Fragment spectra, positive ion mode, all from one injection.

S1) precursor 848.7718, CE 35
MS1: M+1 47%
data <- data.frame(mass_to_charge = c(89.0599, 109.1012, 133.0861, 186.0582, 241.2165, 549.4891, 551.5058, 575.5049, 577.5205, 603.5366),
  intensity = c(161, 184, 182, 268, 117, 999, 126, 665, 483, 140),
  label = c(NA, "C8H13+", NA, NA, "C15H29O2+", "C35H65O4+", "C35H67O4+", "C37H67O4+", "C37H69O4+", "C39H71O4+"))
ID: triacylglycerol; TG 50:2; C53H98O6; [M+NH4]+. Only the total of carbons and double bonds is known. RT = 14.3 min

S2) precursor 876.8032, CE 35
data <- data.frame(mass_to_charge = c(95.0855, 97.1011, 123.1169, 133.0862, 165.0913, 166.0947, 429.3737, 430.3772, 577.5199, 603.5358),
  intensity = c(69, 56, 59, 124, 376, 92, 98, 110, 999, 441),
  label = c("C7H11+", "C7H13+", "C9H15+", NA, "C10H13O2+", NA, "C29H49O2+", NA, "C37H69O4+", "C39H71O4+"))
ID: C55H106NO6+; most likely C55H102O6 as [M+NH4]+. No structure assigned. Likely class: Glycerolipids. (p = 0.97). RT = 14.4 min

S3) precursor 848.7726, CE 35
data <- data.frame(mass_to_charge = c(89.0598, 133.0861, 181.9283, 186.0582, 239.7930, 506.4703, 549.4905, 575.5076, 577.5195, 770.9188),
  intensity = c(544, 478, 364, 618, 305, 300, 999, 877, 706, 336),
  label = c(NA, NA, NA, NA, NA, NA, NA, NA, "C37H69O4+", NA))
ID: [M+NH4]+ of TG 50:2, C53H98O6 (rule-based lipid annotation). RT = 14.2 min

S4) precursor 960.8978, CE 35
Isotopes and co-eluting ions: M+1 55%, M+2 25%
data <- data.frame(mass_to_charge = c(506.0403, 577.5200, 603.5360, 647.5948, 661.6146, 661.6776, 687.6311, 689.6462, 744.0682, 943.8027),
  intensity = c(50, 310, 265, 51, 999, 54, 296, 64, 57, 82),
  label = c(NA, "C37H69O4+", "C39H71O4+", NA, "C43H81O4+", NA, "C45H83O4+", "C45H85O4+", NA, NA))
ID: Lipid: TG 58:2 (C61H114O6, [M+NH4]+). Only the total of carbons and double bonds is known. RT = 14.3 min

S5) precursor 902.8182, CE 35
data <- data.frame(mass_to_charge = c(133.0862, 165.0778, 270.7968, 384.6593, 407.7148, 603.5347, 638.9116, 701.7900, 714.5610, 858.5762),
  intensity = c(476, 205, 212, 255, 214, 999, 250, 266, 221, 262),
  label = c(NA, "C9H11NO2+•", NA, NA, NA, "C39H71O4+", NA, "C50H101+", NA, NA))
ID: The ion is C57H108NO6+. Likely class: Glycerolipids. (p = 0.97). RT = 14.4 min

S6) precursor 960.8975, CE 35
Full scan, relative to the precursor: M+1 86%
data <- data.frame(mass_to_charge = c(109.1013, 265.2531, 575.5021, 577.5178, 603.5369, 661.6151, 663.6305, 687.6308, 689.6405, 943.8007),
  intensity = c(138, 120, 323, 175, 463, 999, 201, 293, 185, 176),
  label = c("C8H13+", "C18H33O+", "C37H67O4+", "C37H69O4+", "C39H71O4+", "C43H81O4+", "C43H83O4+", "C45H83O4+", NA, NA))
ID: triacylglycerol; TG 58:2; C61H114O6; [M+NH4]+. Sum composition; the individual chains are not resolved. RT = 14.3 min

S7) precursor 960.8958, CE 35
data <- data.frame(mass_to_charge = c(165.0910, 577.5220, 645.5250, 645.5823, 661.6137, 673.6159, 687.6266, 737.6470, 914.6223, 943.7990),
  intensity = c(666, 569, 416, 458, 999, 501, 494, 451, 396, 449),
  label = c("C10H13O2+", NA, NA, "C42H77O4+", "C43H81O4+", "C44H81O4+", NA, NA, NA, NA))
ID: triacylglycerol; TG 58:2; C61H114O6; [M+NH4]+. RT = 14.2 min

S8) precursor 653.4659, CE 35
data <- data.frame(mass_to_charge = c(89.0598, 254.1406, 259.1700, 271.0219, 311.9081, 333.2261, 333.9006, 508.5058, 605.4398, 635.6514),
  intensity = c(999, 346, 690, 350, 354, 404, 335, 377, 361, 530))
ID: Unknown. RT = 14.3 min

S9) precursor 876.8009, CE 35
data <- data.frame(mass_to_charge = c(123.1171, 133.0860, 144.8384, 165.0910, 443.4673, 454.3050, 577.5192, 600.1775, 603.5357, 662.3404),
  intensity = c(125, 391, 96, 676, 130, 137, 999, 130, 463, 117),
  label = c("C9H15+", NA, NA, "C10H13O2+", NA, NA, "C37H69O4+", NA, "C39H71O4+", NA))
ID: C55H106NO6+; most likely C55H102O6 as [M+NH4]+. No structure assigned. Likely class: Glycerolipids. (p = 0.93). RT = 14.3 min

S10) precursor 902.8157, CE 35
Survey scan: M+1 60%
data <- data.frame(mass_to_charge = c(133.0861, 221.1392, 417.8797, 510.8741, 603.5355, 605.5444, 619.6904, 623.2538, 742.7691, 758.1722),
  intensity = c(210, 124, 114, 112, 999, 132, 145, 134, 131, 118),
  label = c(NA, NA, NA, NA, "C39H71O4+", NA, NA, NA, NA, NA))
ID: triacylglycerol; TG 54:3; C57H104O6; [M+NH4]+. RT = 14.3 min

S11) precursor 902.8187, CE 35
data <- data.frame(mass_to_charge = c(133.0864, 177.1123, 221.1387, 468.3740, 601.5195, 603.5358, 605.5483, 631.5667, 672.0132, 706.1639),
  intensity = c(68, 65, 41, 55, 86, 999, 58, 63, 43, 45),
  label = c(NA, NA, NA, NA, "C39H69O4+", "C39H71O4+", NA, "C41H75O4+", NA, NA))
ID: C57H108NO6+; most likely C57H104O6 as [M+NH4]+. No structure assigned. Likely class: Glycerolipids. (p = 0.92). RT = 14.2 min

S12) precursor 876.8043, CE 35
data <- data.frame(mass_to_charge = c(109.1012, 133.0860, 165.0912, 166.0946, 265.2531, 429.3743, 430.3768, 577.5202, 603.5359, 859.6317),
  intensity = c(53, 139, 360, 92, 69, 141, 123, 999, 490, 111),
  label = c("C8H13+", NA, "C10H13O2+", NA, "C18H33O+", "C29H49O2+", NA, "C37H69O4+", "C39H71O4+", NA))
ID: C55H106NO6+; most likely C55H102O6 as [M+NH4]+. No structure assigned. Likely class: Glycerolipids. (p = 0.96). RT = 14.5 min

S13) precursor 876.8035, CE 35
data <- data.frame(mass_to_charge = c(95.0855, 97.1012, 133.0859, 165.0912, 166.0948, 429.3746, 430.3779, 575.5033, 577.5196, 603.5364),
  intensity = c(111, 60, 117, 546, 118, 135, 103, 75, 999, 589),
  label = c("C7H11+", "C7H13+", NA, "C10H13O2+", NA, "C29H49O2+", NA, "C37H67O4+", "C37H69O4+", "C39H71O4+"))
ID: C55H106NO6+; most likely C55H102O6 as [M+NH4]+. No structure assigned. Likely class: Glycerolipids. (p = 0.97). RT = 14.3 min

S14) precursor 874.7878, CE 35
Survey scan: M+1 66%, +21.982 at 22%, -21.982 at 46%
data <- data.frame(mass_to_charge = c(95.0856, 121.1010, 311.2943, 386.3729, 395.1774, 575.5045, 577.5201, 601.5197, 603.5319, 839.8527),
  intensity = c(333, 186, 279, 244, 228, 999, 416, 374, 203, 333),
  label = c("C7H11+", "C9H13+", "C20H39O2+", NA, NA, "C37H67O4+", "C37H69O4+", "C39H69O4+", NA, NA))
ID: Lipid: TG 52:3 (C55H100O6, [M+NH4]+). Only the total of carbons and double bonds is known. RT = 14.3 min

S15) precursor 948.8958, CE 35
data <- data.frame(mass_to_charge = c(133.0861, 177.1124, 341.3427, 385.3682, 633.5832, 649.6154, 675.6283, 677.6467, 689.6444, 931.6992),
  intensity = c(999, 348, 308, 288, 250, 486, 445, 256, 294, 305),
  label = c(NA, NA, "C22H45O2+", "C24H49O3+", "C41H77O4+", "C42H81O4+", "C44H83O4+", "C44H85O4+", "C45H85O4+", NA))
ID: Best ion formula, uncertain: C60H118NO6+. RT = 14.4 min

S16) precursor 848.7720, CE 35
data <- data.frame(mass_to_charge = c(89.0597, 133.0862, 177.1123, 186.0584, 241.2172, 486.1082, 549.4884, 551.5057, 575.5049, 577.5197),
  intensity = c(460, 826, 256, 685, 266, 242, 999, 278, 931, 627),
  label = c(NA, NA, NA, NA, "C15H29O2+", NA, "C35H65O4+", "C35H67O4+", "C37H67O4+", "C37H69O4+"))
ID: Best ion formula, uncertain: C53H102NO6+. RT = 14.4 min

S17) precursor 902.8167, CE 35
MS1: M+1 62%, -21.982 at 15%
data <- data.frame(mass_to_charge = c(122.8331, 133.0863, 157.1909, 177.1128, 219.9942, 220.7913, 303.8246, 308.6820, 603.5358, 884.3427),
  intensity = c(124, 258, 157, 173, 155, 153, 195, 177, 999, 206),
  label = c(NA, NA, NA, NA, NA, NA, NA, NA, "C39H71O4+", NA))
ID: Level 3: TG 54:3 | C57H104O6 | [M+NH4]+. Only the total of carbons and double bonds is known. RT = 14.3 min

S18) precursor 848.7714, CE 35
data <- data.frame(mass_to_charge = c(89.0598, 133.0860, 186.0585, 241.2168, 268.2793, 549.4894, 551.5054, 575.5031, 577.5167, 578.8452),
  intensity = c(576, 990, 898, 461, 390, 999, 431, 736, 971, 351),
  label = c(NA, NA, NA, "C15H29O2+", NA, "C35H65O4+", "C35H67O4+", "C37H67O4+", NA, NA))
ID: The ion is C53H102NO6+. Likely class: Glycerolipids. (p = 1.00). RT = 14.2 min

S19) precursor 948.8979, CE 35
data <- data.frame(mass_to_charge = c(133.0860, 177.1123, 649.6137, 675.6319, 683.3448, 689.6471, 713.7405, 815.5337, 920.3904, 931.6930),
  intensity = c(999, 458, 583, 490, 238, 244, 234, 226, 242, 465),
  label = c(NA, NA, "C42H81O4+", NA, NA, "C45H85O4+", NA, NA, NA, NA))
ID: The ion is C60H118NO6+. Likely class: Glycerolipids. (p = 1.00). RT = 14.5 min

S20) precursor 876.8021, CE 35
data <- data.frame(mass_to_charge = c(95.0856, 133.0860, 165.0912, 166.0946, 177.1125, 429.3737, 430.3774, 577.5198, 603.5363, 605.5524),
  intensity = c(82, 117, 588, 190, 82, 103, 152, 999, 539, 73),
  label = c("C7H11+", NA, "C10H13O2+", NA, NA, "C29H49O2+", NA, "C37H69O4+", "C39H71O4+", "C39H73O4+"))
ID: C55H106NO6+; most likely C55H102O6 as [M+NH4]+. No structure assigned. Likely class: Glycerolipids. (p = 0.98). RT = 14.2 min

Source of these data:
Organism: Homo sapiens
Acquired on: Obitrap ID-X Tribrid
Study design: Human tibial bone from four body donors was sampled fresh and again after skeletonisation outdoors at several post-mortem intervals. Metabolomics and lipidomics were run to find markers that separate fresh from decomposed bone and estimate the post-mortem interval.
Time: 219 days post-mortem
Method: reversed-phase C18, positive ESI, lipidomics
Decomposition stage: Skeletonised
Material: tibial bone
Clinical group: deceased body donor
Dataset: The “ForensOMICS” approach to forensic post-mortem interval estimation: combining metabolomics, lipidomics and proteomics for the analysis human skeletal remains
